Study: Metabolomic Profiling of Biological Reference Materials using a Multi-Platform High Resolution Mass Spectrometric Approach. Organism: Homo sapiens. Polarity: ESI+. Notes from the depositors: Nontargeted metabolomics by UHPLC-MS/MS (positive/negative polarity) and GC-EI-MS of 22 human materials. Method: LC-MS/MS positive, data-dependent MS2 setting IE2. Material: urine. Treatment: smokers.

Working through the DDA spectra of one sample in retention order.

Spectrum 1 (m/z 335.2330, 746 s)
strong (>30%): 335.2319 [C19H31N2O3+ precursor] 272.2002 [C18H26NO+ loss of CH5NO2] 84.0806 [C5H10N+]
medium (5-30%): 161.1321 [C12H17+ loss of C7H14N2O3] 147.1123 [C6H15N2O2+ loss of C13H16O] 130.0861 [C6H12NO2+]
weak (<5%): 330.1181 317.1747 317.0795 307.0948 299.1650 289.2264 [C18H29N2O+ loss of CH2O2] 289.0864 129.1018
-> Likely formula C19H30N2O3 ([M+H]+, ion C19H31N2O3+).
Structure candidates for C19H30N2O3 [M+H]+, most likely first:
  CC(C)Cc1ccc(C(C)C(=O)NCCCCC(N)C(=O)O)cc1: 0.06
  CC(C)Cc1ccc(C(C)C(=O)NC(CCCCN)C(=O)O)cc1: 0.04
  none of these: 0.90

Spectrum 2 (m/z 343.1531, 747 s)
strong (>30%): 343.1534 [C20H23O5+ precursor]
medium (5-30%): 325.1424 [C20H21O4+ loss of H2O] 307.1323 [C20H19O3+ loss of 2 H2O] 299.1267 [C18H19O4+ loss of C2H4O] 281.1168 [C18H17O3+ loss of C2H6O2] 147.0439 [C9H7O2+ loss of C11H16O3]
weak (<5%): 325.1794 325.1057 307.0965 297.1116 [C18H17O4+ loss of C2H6O] 283.1316 [C18H19O3+ loss of C2H4O2] 279.1372 [C19H19O2+ loss of CH2O2 + H2O] 279.1008 [C18H15O3+ loss of C2H8O2] 265.1225 [C18H17O2+ loss of C2H6O3] 263.1062 [C18H15O2+ loss of C2H8O3] 261.0895 255.1365 253.1217 [C17H17O2+ loss of C3H6O3] 251.1063 [C17H15O2+ loss of C3H8O3] 250.0973 239.1052 237.1278 [C17H17O+ loss of C3H6O4] 237.0902 [C16H13O2+ loss of C4H10O3] 235.1107 [C17H15O+ loss of C3H8O4] 227.1060 224.0819 223.1101 221.0955 211.1116 209.0955 [C15H13O+ loss of C5H10O4] 197.0955 [C14H13O+ loss of C6H10O4] 189.0908 187.0748 [C12H11O2+ loss of C8H12O3] 185.0955 [C13H13O+ loss of C7H10O4] 161.0594 [C10H9O2+ loss of C10H14O3] 137.0594 [C8H9O2+]
-> The ion is C20H23O5+.

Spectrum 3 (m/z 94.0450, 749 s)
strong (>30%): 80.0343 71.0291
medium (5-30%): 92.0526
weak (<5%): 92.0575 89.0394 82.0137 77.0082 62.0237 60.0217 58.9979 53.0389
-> No annotation.

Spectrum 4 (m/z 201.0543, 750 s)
strong (>30%): 201.0543 [C12H9O3+ precursor]
medium (5-30%): 173.0594 [C11H9O2+ loss of CO] 171.0437 [C11H7O2+ loss of CH2O] 143.0490 [C10H7O+ loss of C2H2O2] 115.0540 [C9H7+ loss of C3H2O3] 114.1276
weak (<5%): 189.0545 173.1317 161.0598 160.1328 159.1168 159.0917 159.0797 159.0438 [C10H7O2+ loss of C2H2O] 145.1219 145.1014 145.0647 131.0855 127.1119 119.0852 117.0696 [C9H9+ loss of C3O3] 109.1009 107.0860 95.0856 57.0701 57.0338
-> The ion is C12H9O3+.
Structure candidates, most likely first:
  Piperic Acid, O=C(O)C=CC=Cc1ccc2c(c1)OCO2 as [M+H-H2O]+: 0.30
  4-(1,3-benzodioxol-5-ylmethylidene)cyclobut-2-en-1-one, O=C1C=CC1=Cc1ccc2c(c1)OCO2 as [M+H]+: 0.06
  none of these: 0.64

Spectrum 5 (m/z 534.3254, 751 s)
strong (>30%): 358.2938 [C20H40NO4+ loss of C6H8O6] 340.2839 [C20H38NO3+ loss of C6H10O7] 322.2733 [C20H36NO2+] 62.0602 [C2H8NO+]
medium (5-30%): 516.3165 [C26H46NO9+ loss of H2O] 279.2315 [C18H31O2+] 228.1955 [C13H26NO2+] 141.0180 [C6H5O4+]
weak (<5%): 498.3048 [C26H44NO8+ loss of 2 H2O] 456.7582 358.2041 347.1042 323.2582 [C20H35O3+] 322.3122 322.2448 261.2214 243.2088 242.2109 240.1950 [C14H26NO2+] 163.1483 113.0958 109.1013 99.0796 95.0851 81.0699 56.0540 54.9508
-> Likely formula C26H47NO10 ([M+H]+, ion C26H48NO10+).

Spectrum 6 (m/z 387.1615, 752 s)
strong (>30%): 387.1616 [C16H28NaO9+ precursor] 211.1301 [C10H20NaO3+ loss of C6H8O6]
medium (5-30%): 211.0707 199.0209 [C6H8NaO6+ loss of C10H20O3]
weak (<5%): 229.1406 221.0014 183.1164 181.0102 92.0818
-> Likely formula C16H28O9 ([M+Na]+, ion C16H28NaO9+).

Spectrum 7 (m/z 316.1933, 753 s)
strong (>30%): 94.0320 [C2H8NOS+] 77.0055 [C2H5OS+]
medium (5-30%): 316.1937 [C16H30NO3S+ precursor] 163.1479 [C12H19+ loss of C4H11NO3S] 93.0699 [C7H9+]
weak (<5%): 298.2239 298.1856 205.1589 185.0711 177.1637 161.1322 153.0909 149.0970 139.0755 135.1163 135.0802 131.0853 123.1170 121.1009 109.1009 107.0853 97.0646 95.0852 85.0283 83.0854 81.0696 79.0542 76.0213 [C2H6NS+] 69.0699 67.0542 58.9952
-> The ion is C16H30NO3S+.

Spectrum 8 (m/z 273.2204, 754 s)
strong (>30%): 273.2203 [C19H29O+ precursor] 255.2104 [C19H27+ loss of H2O] 185.0962
medium (5-30%): 271.0724 255.1726 255.1381 245.1524 227.1791 [C17H23+ loss of C2H6O] 227.1424 217.1226 213.1632 [C16H21+ loss of C3H8O] 213.1036 201.1635 [C15H21+ loss of C4H8O] 199.1111 185.1311 173.1323 [C13H17+ loss of C6H12O] 167.0861 163.1471 [C12H19+ loss of C7H10O] 161.1324 [C12H17+ loss of C7H12O] 159.1167 [C12H15+ loss of C7H14O] 157.1016 [C12H13+ loss of C7H16O] 149.1319 [C11H17+ loss of C8H12O] 147.1167 [C11H15+ loss of C8H14O] 145.1010 [C11H13+ loss of C8H16O] 135.1167 [C10H15+ loss of C9H14O] 133.1009 [C10H13+ loss of C9H16O] 129.0699 [C10H9+ loss of C9H20O] 121.1011 [C9H13+ loss of C10H16O] 119.0854 [C9H11+ loss of C10H18O] 117.0699 [C9H9+ loss of C10H20O] 109.1015 [C8H13+ loss of C11H16O] 107.0851 [C8H11+ loss of C11H18O] 105.0701 [C8H9+ loss of C11H20O] 95.0851 [C7H11+ loss of C12H18O] 93.0697 [C7H9+ loss of C12H20O] 81.0699 [C6H9+ loss of C13H20O]
-> The ion is C19H29O+.

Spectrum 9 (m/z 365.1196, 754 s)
strong (>30%): 199.0211 [C6H8NaO6+ loss of C10H14O2]
medium (5-30%): 365.1203 [C16H22NaO8+ precursor] 189.0876 [C10H14NaO2+ loss of C6H8O6] 181.0105 [C6H6NaO5+ loss of C10H16O3]
weak (<5%): 347.2213 217.0316 207.0983 161.1313 143.0885 109.1010
-> Likely formula C16H22O8 ([M+Na]+, ion C16H22NaO8+).

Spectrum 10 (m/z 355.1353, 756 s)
strong (>30%): 199.0211 [C6H8NaO6+ loss of C9H16O2] 179.1040 [C9H16NaO2+ loss of C6H8O6]
medium (5-30%): 355.1382 [C15H24NaO8+ precursor] 275.1472 205.0470 [C9H10NaO4+ loss of C6H14O4] 181.0108 [C6H6NaO5+ loss of C9H18O3] 161.1321 [C12H17+ loss of C3H7NaO8] 81.0699 [C6H9+]
weak (<5%): 337.2505 262.3312 213.1629 201.0548 197.1150 190.0573 187.9422 185.1318 159.1168 [C12H15+ loss of C3H9NaO8] 145.1013 135.1165 133.1008 128.1725 107.0852 95.0856 93.0697 83.0490 57.0702 56.0205
-> Likely formula C15H24O8 ([M+Na]+, ion C15H24NaO8+).

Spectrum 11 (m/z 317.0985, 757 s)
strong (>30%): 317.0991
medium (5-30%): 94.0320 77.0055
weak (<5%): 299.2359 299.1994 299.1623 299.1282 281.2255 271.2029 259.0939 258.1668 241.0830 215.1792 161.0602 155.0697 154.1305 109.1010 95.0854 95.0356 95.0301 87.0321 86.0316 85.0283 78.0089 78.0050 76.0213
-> No annotation.

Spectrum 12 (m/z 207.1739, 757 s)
strong (>30%): 207.1740 [C14H23O+ precursor] 189.1635 [C14H21+ loss of H2O]
medium (5-30%): 161.1323 [C12H17+ loss of C2H6O] 161.0959 149.1325 [C11H17+ loss of C3H6O] 147.1164 [C11H15+ loss of C3H8O] 137.0959 [C9H13O+ loss of C5H10] 135.1165 [C10H15+ loss of C4H8O] 133.1009 [C10H13+ loss of C4H10O] 123.1167 [C9H15+ loss of C5H8O] 121.1009 [C9H13+ loss of C5H10O] 119.0854 [C9H11+ loss of C5H12O] 109.1008 [C8H13+ loss of C6H10O] 107.0855 [C8H11+ loss of C6H12O] 105.0696 [C8H9+ loss of C6H14O] 95.0854 [C7H11+ loss of C7H12O] 93.0697 [C7H9+ loss of C7H14O] 83.0854 [C6H11+ loss of C8H12O] 81.0698 [C6H9+ loss of C8H14O] 55.0544 [C4H7+ loss of C10H16O]
weak (<5%): 189.1275 189.0907 165.0544 163.1478 [C12H19+ loss of C2H4O] 153.0545 151.1112 [C10H15O+ loss of C4H8] 147.0805 125.0963 [C8H13O+ loss of C6H10] 115.9637 111.0803 [C7H11O+ loss of C7H12] 97.1010 [C7H13+ loss of C7H10O] 91.0539 [C7H7+ loss of C7H16O] 85.0645 [C5H9O+ loss of C9H14] 79.0541 [C6H7+ loss of C8H16O] 69.0698 [C5H9+ loss of C9H14O] 67.0542 [C5H7+ loss of C9H16O]
-> The ion is C14H23O+.

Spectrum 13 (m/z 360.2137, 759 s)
strong (>30%): 301.1405 [C16H22NaO4+ loss of C3H9N]
medium (5-30%): 253.1434 [C14H21O4+ loss of C5H10NNa] 130.0495 [C5H8NO3+] 107.0101 [C4H4NaO2+] 92.0815 85.0282 [C4H5O2+]
weak (<5%): 316.2052 286.2631 151.1121 [C10H15O+] 113.9634 85.9577 72.9431 67.9129
-> Likely formula C19H31NO4 ([M+Na]+, ion C19H31NNaO4+). Likely class: Fatty Acyls.

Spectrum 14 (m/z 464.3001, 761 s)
strong (>30%): 446.2891 [C26H40NO5+ loss of H2O] 428.2793 [C26H38NO4+ loss of 2 H2O] 353.2470 [C24H33O2+ loss of C2H9NO4] 335.2362 [C24H31O+ loss of C2H11NO5] 307.2413 [C23H31+ loss of C3H11NO6]
medium (5-30%): 410.2667 [C26H36NO3+ loss of 3 H2O] 371.2564 [C24H35O3+ loss of C2H7NO3] 339.2682 [C24H35O+ loss of C2H7NO5] 338.1745 334.8516 317.2259 [C24H29+ loss of C2H13NO6] 288.1622 288.1282 271.1693 [C18H23O2+ loss of C8H19NO4] 270.1925 245.1534 [C16H21O2+] 244.8456 243.1378 [C16H19O2+] 215.1793 [C16H23+] 213.1633 [C16H21+] 208.0621 158.0815 [C7H12NO3+] 126.0221 76.0391 [C2H6NO2+]
-> The ion is C26H42NO6+. Likely class: Steroids and steroid derivatives.

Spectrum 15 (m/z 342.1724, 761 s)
strong (>30%): 342.1725 [C17H28NO4S+ precursor] 283.0993 [C14H19O4S+ loss of C3H9N] 199.0784 [C10H15O2S+ loss of C7H13NO2] 85.0283 [C4H5O2+]
medium (5-30%): 181.0678 [C10H13OS+ loss of C7H15NO3] 60.0810 [C3H10N+]
weak (<5%): 155.0887 144.1019 [C7H14NO2+ loss of C10H14O2S] 71.0854
-> Level 4: C17H27NO4S | [M+H]+.

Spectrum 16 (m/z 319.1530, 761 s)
strong (>30%): 319.1539 [C18H23O5+ precursor] 301.1434 [C18H21O4+ loss of H2O] 283.1326 [C18H19O3+ loss of 2 H2O]
medium (5-30%): 301.1794 283.1689 273.1484 [C17H21O3+ loss of CH2O2] 255.1375 [C17H19O2+ loss of CH2O2 + H2O] 213.0919 203.1057 [C13H15O2+ loss of C5H8O3] 165.0909 [C10H13O2+ loss of C8H10O3] 120.9659
weak (<5%): 314.1289 301.2167 273.1820 259.0966 241.0864 230.1304 209.1166 199.1116 191.1067 189.0910 177.0919 167.0706 [C9H11O3+ loss of C9H12O2] 149.0958 [C10H13O+ loss of C8H10O4] 149.0599 [C9H9O2+ loss of C9H14O3] 147.0806 145.1010 139.0759 137.0597 119.0855 111.0804 107.0857 97.1011 95.0858 81.0698 69.0701
-> Likely formula C18H22O5 ([M+H]+, ion C18H23O5+).

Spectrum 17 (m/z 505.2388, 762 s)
strong (>30%): 505.2386 [C25H38NaO9+ precursor] 329.2090 [C19H30NaO3+ loss of C6H8O6] 329.1714 [C18H26NaO4+ loss of C7H12O5]
medium (5-30%): 469.2819 329.1368 199.0209 [C6H8NaO6+]
weak (<5%): 487.2917 487.2284 372.9853 347.2184 335.2007 311.1979 217.1644 205.0254 191.7823 181.1198 181.0104 163.1141 105.9029
-> Likely formula C25H38O9 ([M+Na]+, ion C25H38NaO9+).
Structure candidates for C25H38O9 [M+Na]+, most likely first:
  11-beta-hydroxyandrosterone-3-glucuronide, CC12CC(O)C3C(CCC4CC(OC5OC(C(=O)O)C(O)C(O)C5O)CCC43C)C1CCC2=O: 0.27
  CC12CCC3C(CCC4CC(OC5OC(C(=O)O)C(O)C(O)C5O)CC(O)C43C)C1CCC2=O: 0.03
  none of these: 0.70

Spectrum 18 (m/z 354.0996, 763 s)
strong (>30%): 274.1431 [C16H20NO3+ loss of SO3]
medium (5-30%): 354.0996 [C16H20NO6S+ precursor] 189.0544 [C11H9O3+ loss of C5H11NO3S] 86.0962 [C5H12N+]
weak (<5%): 269.0109 152.1067 123.0437 112.0755 84.0808
-> The ion is C16H20NO6S+.
